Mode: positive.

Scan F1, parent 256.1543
256.154|4 C13H22NO4+ precursor; 239.128|48 C13H19O4+ (NH3 lost); 163.075|100 C10H11O2+ (C3H11NO2 lost); 117.091|5 C6H13O2+ (C7H9NO2 lost); 105.034|38 C7H5O+ (C6H17NO3 lost);
77.040|5; 59.052|12
Annotation: Likely formula C13H18O4 ([M+NH4]+, ion C13H22NO4+). (p = 0.99). RT = 0.6 min.
Chance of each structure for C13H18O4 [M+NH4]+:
COCCOCCCOC(=O)c1ccccc1 (in silico): 0.06
1-(1-hydroxypropan-2-yloxy)propan-2-yl benzoate, CC(CO)OCC(C)OC(=O)c1ccccc1: 0.04
2-(1-hydroxypropan-2-yloxy)propyl benzoate, CC(CO)OC(C)COC(=O)c1ccccc1: 0.03
something else: 0.87

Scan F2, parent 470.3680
470.370|100 C23H52NO8+ precursor; 453.344|40 C23H49O8+ (NH3 lost); 453.223|2; 453.169|2; 429.140|6;
421.263|1; 417.339|1; 417.289|1; 327.202|19 C14H31O8+ (C9H21N lost); 321.267|1;
309.189|2; 259.217|1; 230.242|2; 215.205|2; 177.111|5;
133.089|10; 119.085|1; 102.128|3; 89.061|5; 88.112|4;
74.097|12; 71.086|1
Annotation: The ion is C23H52NO8+. (p = 0.98). RT = 1.0 min

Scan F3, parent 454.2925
454.292|44 C21H45NO7P+ precursor; 436.285|4; 313.274|100 C19H37O3+ (C2H8NO4P lost); 257.248|3
Annotation: The ion is C21H45NO7P+. (p = 0.99). RT = 1.6 min

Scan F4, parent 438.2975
438.298|100 C21H45NO6P+ precursor; 421.353|11; 420.287|16 C21H43NO5P+ (H2O lost); 395.256|1 C19H40O6P+ (C2H5N lost); 364.261|4 C18H39NO4P+ (C3H6O2 lost);
284.294|17 C18H38NO+ (C3H7O5P lost); 266.284|32 C18H36N+ (C3H9O6P lost); 239.149|26; 195.122|1; 177.113|1;
155.011|1; 133.086|5; 89.061|4
Annotation: Best ion formula, uncertain: C21H45NO6P+. (p = 0.53). RT = 2.0 min

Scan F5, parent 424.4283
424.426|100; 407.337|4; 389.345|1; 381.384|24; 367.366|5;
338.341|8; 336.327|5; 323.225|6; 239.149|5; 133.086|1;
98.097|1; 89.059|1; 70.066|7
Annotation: Unassigned. RT = 3.7 min

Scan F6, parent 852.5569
852.545|45; 835.532|18 C43H80O13P+ (NH3 lost); 575.505|100
Annotation: The ion is C43H83NO13P+. (p = 0.97). RT = 5.3 min

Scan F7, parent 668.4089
668.402|46 C32H59N3NaO10+ precursor; 651.433|2; 651.382|100 C32H56N2NaO10+ (NH3 lost); 627.330|3; 623.348|34 C30H52N2NaO10+ (C2H7N lost);
622.355|4 C31H53NNaO10+ (CH6N2 lost); 610.468|10; 609.471|3; 595.319|92 C28H48N2NaO10+ (C4H11N lost); 539.260|14;
483.194|4 C20H32N2NaO10+ (C12H27N lost); 309.182|5; 253.125|7; 231.077|6; 215.141|7 C13H20NaO+;
163.109|3; 159.079|8; 107.051|2
Annotation: Formula C32H59N3O10 ([M+Na]+), rings plus double bonds: 5. No structure assigned. RT = 5.4 min

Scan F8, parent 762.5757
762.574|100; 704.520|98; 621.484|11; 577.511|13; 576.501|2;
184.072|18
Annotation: No annotation. RT = 5.6 min

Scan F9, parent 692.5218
692.525|100 C37H75NO8P+ precursor; 675.507|6; 577.521|4; 549.487|65 C35H65O4+ (C2H10NO4P lost); 414.271|10;
413.267|7 C19H42O7P+; 302.142|1; 301.144|3 C18H21O4+; 184.074|18 C5H15NO4P+
Annotation: The ion is C37H75NO8P+. Class: Glycerophospholipids. (p = 0.92). RT = 5.7 min

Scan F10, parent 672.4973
672.498|100 C37H71NO7P+ precursor; 655.432|1; 654.481|2 C37H69NO6P+ (H2O lost); 531.477|15 C35H63O3+ (C2H8NO4P lost); 523.455|2;
509.481|1; 509.456|5 C32H61O4+ (C5H10NO3P lost); 434.272|1; 427.298|2 C24H44O4P+; 413.295|2;
408.249|2 C19H39NO6P+; 399.280|2; 390.267|1; 388.263|21; 362.242|5;
311.257|9 C19H35O3+; 303.279|1; 303.260|1; 285.242|26 C17H33O3+; 283.227|1 C17H31O3+;
211.206|1
Annotation: The ion is C37H71NO7P+. Class: Glycerophospholipids. (p = 0.98). RT = 6.1 min

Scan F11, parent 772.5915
772.587|100 C43H82NO10+ precursor; 770.109|1; 762.587|2; 761.590|3; 760.585|2;
755.567|1; 754.610|9; 724.505|1; 610.572|1; 593.514|8 C37H69O5+ (C6H13NO5 lost);
592.555|3 C42H72O+•; 591.559|1; 575.502|26 C37H67O4+ (C6H15NO6 lost); 574.548|2; 573.538|1;
339.290|3 C21H39O3+; 337.274|11 C21H37O3+; 313.273|16 C19H37O3+; 311.259|2 C19H35O3+; 263.241|2;
262.250|1; 184.073|15
Annotation: Lipid: MGDG 16:0_18:2 (C43H78O10, [M+NH4]+). Double-bond positions are not determined. RT = 6.8 min

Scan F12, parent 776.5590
776.564|100 C45H79NO7P+ precursor; 774.078|1; 766.541|1; 758.545|2; 635.537|15;
591.557|2; 510.294|2 C27H45NO6P+; 416.293|3; 413.307|2; 390.278|12;
389.305|2; 388.262|1; 387.290|27 C25H39O3+; 386.072|1; 364.264|1;
361.273|5 C23H37O3+; 292.298|1 C20H38N+; 184.075|1 C12H10NO+
Annotation: Tentative: PE O-40:7 (C45H78NO7P, [M+H]+). Sum composition; the individual chains are not resolved. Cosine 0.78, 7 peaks. RT = 7.0 min

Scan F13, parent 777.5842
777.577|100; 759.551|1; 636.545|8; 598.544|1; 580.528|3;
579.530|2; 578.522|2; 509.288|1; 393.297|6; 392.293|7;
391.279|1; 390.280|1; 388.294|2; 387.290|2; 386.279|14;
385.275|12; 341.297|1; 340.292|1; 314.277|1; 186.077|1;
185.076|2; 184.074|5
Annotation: No confident match or formula. RT = 7.1 min

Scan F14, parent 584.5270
584.529|37 C35H70NO5+ precursor; 567.500|12 C35H67O5+ (NH3 lost); 549.488|100 C35H65O4+ (H2O + NH3 lost); 339.286|7; 313.274|44 C19H37O3+;
311.260|35 C22H33N+•; 285.243|8 C17H33O3+; 239.239|2
Annotation: The ion is C35H70NO5+. (p = 1.00). RT = 7.5 min

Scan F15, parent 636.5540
636.558|55 C39H74NO5+ precursor; 619.532|18 C39H71O5+ (NH3 lost); 601.518|100 C39H69O4+ (H2O + NH3 lost); 363.293|5; 339.291|32 C24H37N+•;
337.275|23; 313.273|7 C19H37O3+
Annotation: The ion is C39H74NO5+. (p = 1.00). RT = 7.8 min

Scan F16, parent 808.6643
808.666|100 C48H90NO8+ precursor; 790.654|1 C48H88NO7+ (H2O lost); 646.611|7 C42H80NO3+ (C6H10O5 lost); 630.619|5 C42H80NO2+ (C6H10O6 lost); 628.600|26 C42H78NO2+ (C6H12O6 lost);
616.604|4 C41H78NO2+ (C7H12O6 lost); 282.280|1 C18H36NO+; 264.268|11 C18H34N+; 252.268|2 C17H34N+
Annotation: Head-group and chain ions give hexosylceramide: HexCer 18:1;O2/24:2, C48H89NO8, [M+H]+. RT = 7.8 min

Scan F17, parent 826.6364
826.648|100; 808.686|37; 807.702|1; 807.675|1; 767.589|2;
685.611|51 C45H81O4+ (C2H8NO4P lost); 664.661|4 C43H86NO3+ (C4H3O5P lost); 646.641|10; 646.592|1; 645.643|3;
644.621|1; 628.623|3 C39H82NO4+ (C8H7O4P lost); 265.270|2; 264.268|2; 184.075|3 C12H10NO+
Annotation: The ion is C47H89NO8P+. (p = 0.91). RT = 8.2 min

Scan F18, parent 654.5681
654.569|100 C39H76NO6+ precursor; 652.485|1; 637.534|2; 637.352|1; 637.295|2;
636.681|1; 581.242|4; 577.522|7; 549.490|35; 521.454|9 C33H61O4+ (C6H15NO2 lost);
437.371|2; 411.360|2; 411.345|1; 409.365|1; 409.334|12;
383.316|24 C23H43O4+; 381.300|37 C23H41O4+; 355.282|10 C21H39O4+; 266.274|1; 265.254|2;
239.234|1; 237.226|2
Annotation: The ion is C39H76NO6+. Class: Glycerolipids. (p = 1.00). RT = 8.4 min

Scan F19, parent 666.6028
666.603|95 C41H80NO5+ precursor; 649.586|3; 649.568|7; 648.661|4; 648.632|9;
631.567|100 C41H75O4+ (H2O + NH3 lost); 367.321|21 C23H43O3+; 365.307|31 C26H39N+•; 341.305|32 C21H41O3+; 339.287|20 C21H39O3+
Annotation: The ion is C41H80NO5+. Class: Glycerolipids. (p = 1.00). RT = 8.5 min

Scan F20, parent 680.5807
680.582|100 C41H78NO6+ precursor; 663.453|24; 607.388|7; 575.502|41 C37H67O4+ (C4H11NO2 lost); 551.329|5;
495.265|4; 439.196|1; 409.333|4; 407.315|40 C25H43O4+; 383.315|28 C23H43O4+;
381.300|3 C23H41O4+; 263.235|3 C18H31O+; 245.228|1
Annotation: Best ion formula, uncertain: C41H78NO6+. RT = 8.5 min

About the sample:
Species: Mus musculus
Study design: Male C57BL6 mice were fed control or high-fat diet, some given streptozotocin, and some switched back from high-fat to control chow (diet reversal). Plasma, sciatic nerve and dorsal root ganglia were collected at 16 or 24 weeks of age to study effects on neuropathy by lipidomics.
Sample: strain: C57BL/6; treatment: control diet; time: 16 weeks of age; material: sciatic nerve
Dataset: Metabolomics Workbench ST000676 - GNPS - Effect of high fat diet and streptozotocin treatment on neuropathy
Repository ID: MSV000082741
